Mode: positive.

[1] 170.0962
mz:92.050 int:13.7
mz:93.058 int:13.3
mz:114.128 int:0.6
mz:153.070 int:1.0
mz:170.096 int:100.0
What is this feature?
Composition C12H12N+; not identified further. Class: Benzene and substituted derivatives. (p = 1.00). Eluted at 13.8 min.

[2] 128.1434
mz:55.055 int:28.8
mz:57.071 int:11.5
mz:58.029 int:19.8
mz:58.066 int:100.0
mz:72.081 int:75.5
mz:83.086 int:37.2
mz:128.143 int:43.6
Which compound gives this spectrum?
Likely formula C8H17N ([M+H]+, ion C8H18N+). Class: Organonitrogen compounds. (p = 0.90). Eluted at 13.9 min.
Candidates for C8H17N [M+H]+, with the chance of each: N-ethylhex-2-en-1-amine, CCCC=CCNCC (0.10); N,N,4-trimethylpent-3-en-1-amine, CC(C)=CCCN(C)C (0.08); other (0.82)

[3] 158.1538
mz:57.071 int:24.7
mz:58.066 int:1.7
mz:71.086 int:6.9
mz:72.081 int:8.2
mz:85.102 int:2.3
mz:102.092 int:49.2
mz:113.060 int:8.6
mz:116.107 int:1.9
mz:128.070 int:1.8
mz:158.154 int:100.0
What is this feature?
Fragments: 102.092 C5H12NO+, 85.102 C6H13+, 72.081 C4H10N+, 71.086 C5H11+, 57.071 C4H9+. Likely formula C9H19NO ([M+H]+, ion C9H20NO+). (p = 0.94). Eluted at 14.0 min.

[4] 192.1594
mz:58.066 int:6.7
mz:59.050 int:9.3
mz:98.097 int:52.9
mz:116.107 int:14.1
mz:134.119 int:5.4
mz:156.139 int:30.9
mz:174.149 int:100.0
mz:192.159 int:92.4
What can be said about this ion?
Level 2: Triisopropanolamine | C9H21NO3 | [M+H]+ | CC(O)CN(CC(C)O)CC(C)O. Eluted at 14.1 min.

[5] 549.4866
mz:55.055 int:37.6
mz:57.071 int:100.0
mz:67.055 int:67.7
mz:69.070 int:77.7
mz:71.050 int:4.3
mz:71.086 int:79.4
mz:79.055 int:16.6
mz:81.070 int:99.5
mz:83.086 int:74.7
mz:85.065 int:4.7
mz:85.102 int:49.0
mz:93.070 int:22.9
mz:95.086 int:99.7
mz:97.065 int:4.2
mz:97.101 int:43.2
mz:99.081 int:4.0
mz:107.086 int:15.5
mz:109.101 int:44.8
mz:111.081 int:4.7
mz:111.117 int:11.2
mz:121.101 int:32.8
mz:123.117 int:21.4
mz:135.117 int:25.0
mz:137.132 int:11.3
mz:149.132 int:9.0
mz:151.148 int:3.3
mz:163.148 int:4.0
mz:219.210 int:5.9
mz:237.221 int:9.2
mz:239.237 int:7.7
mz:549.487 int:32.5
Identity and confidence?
Fragment formulas: 95.086 C7H11+, 81.070 C6H9+, 57.071 C4H9+. Likely formula C35H66O5 ([M+H-H2O]+, ion C35H65O4+). Class: Glycerolipids. (p = 0.97). Eluted at 13.9 min.

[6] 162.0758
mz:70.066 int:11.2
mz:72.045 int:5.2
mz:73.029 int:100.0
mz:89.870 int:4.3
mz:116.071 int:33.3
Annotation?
Composition C6H12NO4+; not identified further. (p = 0.99). Eluted at 13.9 min.

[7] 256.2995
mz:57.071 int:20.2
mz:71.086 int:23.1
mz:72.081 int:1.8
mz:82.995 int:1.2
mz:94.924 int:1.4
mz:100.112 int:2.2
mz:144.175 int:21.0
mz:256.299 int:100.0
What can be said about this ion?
Composition C17H38N+; not identified further. Class: Organonitrogen compounds. (p = 1.00). Eluted at 13.9 min.

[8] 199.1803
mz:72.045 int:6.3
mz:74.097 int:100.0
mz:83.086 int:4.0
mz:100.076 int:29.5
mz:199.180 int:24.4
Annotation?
Main product ions: 100.076 C5H10NO+, 83.086 C6H11+, 74.097 C4H12N+, 72.045 C3H6NO+. Likely formula C11H22N2O ([M+H]+, ion C11H23N2O+). Class: Organic carbonic acids and derivatives. (p = 0.96). Eluted at 14.0 min.
Candidates for C11H22N2O [M+H]+, with the chance of each: 3-cyclohexyl-1,1-diethylurea, CCN(CC)C(=O)NC1CCCCC1 (0.20); other (0.80)

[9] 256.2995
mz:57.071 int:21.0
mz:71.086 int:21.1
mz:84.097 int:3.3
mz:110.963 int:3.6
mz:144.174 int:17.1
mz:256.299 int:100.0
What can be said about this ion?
Peaks explained: 144.174 C9H22N+, 71.086 C5H11+, 57.071 C4H9+. Composition C17H38N+; not identified further. Class: Organonitrogen compounds. (p = 1.00). Eluted at 13.9 min.

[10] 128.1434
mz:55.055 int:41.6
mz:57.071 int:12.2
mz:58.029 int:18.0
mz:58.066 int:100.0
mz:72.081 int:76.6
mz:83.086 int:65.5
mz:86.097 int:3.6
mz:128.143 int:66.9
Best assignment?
Fragments: 83.086 C6H11+, 72.081 C4H10N+, 58.066 C3H8N+, 55.055 C4H7+. Likely formula C8H17N ([M+H]+, ion C8H18N+). Class: Organonitrogen compounds. (p = 0.90). Eluted at 14.0 min.
Candidates for C8H17N [M+H]+, with the chance of each: N-ethylhex-2-en-1-amine, CCCC=CCNCC (0.10); N,N,4-trimethylpent-3-en-1-amine, CC(C)=CCCN(C)C (0.08); other (0.82)

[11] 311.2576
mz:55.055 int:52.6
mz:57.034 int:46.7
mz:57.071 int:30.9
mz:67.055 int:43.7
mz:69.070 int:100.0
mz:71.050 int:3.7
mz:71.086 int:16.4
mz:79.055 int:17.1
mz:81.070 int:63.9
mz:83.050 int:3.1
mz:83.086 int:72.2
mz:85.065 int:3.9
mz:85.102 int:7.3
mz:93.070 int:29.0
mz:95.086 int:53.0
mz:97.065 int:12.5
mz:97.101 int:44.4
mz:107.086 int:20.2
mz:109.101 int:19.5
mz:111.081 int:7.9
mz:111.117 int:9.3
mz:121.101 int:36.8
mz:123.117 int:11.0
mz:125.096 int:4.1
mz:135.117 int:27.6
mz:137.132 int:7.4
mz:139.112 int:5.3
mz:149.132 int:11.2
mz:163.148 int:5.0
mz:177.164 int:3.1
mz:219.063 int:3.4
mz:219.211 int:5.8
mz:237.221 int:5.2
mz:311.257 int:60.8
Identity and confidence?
Composition C19H35O3+; not identified further. Class: Glycerolipids. Possibly formed in the source. (p = 1.00). Eluted at 13.9 min.

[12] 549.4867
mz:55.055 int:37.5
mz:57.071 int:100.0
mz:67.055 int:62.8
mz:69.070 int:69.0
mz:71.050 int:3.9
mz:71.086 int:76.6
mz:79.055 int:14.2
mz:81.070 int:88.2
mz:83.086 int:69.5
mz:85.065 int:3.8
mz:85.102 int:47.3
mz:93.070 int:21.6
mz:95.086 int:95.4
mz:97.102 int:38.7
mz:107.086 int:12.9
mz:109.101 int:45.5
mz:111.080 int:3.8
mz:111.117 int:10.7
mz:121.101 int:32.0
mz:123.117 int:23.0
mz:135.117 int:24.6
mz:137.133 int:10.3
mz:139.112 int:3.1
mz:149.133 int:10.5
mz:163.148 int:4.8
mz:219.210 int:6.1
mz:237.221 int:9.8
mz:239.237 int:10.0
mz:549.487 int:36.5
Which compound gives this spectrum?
Likely formula C35H66O5 ([M+H-H2O]+, ion C35H65O4+). Class: Glycerolipids. (p = 0.97). Eluted at 14.0 min.

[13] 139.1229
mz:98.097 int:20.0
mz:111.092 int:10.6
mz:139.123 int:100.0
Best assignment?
Peaks explained: 111.092 C6H11N2+, 98.097 C6H12N+. Composition C8H15N2+; not identified further. (p = 0.99). Eluted at 14.1 min.

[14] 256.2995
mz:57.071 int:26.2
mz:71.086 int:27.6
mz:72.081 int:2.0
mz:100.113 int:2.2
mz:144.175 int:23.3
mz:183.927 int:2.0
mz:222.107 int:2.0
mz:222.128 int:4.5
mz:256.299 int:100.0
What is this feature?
Composition C17H38N+; not identified further. Class: Organonitrogen compounds. (p = 1.00). Eluted at 14.0 min.

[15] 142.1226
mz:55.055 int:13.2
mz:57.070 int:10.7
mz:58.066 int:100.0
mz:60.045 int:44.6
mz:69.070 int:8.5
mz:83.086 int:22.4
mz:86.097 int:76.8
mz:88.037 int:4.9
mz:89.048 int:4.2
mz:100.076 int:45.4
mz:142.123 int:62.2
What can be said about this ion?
Composition C8H16NO+; not identified further. (p = 0.99). Eluted at 14.0 min.
Candidates for C8H15NO [M+H]+, with the chance of each: N-(2-methylpent-4-en-2-yl)acetamide, C=CCC(C)(C)NC(C)=O (0.14); other (0.86)

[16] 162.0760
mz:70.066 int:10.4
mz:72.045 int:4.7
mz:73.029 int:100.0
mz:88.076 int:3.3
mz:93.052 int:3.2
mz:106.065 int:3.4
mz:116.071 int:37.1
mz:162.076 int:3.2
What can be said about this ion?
Composition C6H12NO4+; not identified further. (p = 0.99). Eluted at 14.0 min.

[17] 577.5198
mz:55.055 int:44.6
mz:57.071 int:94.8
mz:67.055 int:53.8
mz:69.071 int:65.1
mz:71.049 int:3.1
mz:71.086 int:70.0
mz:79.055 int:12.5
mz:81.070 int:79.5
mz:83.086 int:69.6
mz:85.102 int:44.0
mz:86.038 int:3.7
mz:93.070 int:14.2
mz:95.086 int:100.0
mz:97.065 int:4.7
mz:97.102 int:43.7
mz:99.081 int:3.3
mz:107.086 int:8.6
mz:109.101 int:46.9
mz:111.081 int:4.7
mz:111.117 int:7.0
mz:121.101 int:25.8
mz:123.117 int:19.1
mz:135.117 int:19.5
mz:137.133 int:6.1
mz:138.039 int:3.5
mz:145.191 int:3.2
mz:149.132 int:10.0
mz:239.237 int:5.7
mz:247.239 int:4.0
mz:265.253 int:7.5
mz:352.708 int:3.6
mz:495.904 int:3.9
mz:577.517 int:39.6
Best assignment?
Composition C37H69O4+; not identified further. Class: Glycerolipids. (p = 1.00). Eluted at 13.8 min.

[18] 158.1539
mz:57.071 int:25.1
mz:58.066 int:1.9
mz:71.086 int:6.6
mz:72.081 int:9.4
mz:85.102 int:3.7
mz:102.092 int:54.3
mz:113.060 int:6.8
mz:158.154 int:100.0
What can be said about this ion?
Fragments: 102.092 C5H12NO+, 57.071 C4H9+. Likely formula C9H19NO ([M+H]+, ion C9H20NO+). (p = 0.94). Eluted at 14.0 min.

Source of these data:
Organism or sample type: Synechococcus elongatus
Acquired on: Q Exactive HF
Preparation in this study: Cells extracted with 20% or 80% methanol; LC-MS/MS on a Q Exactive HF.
Extract: 20% methanol
Strain: PCC 7942
Genotype: cutA deletion
Study: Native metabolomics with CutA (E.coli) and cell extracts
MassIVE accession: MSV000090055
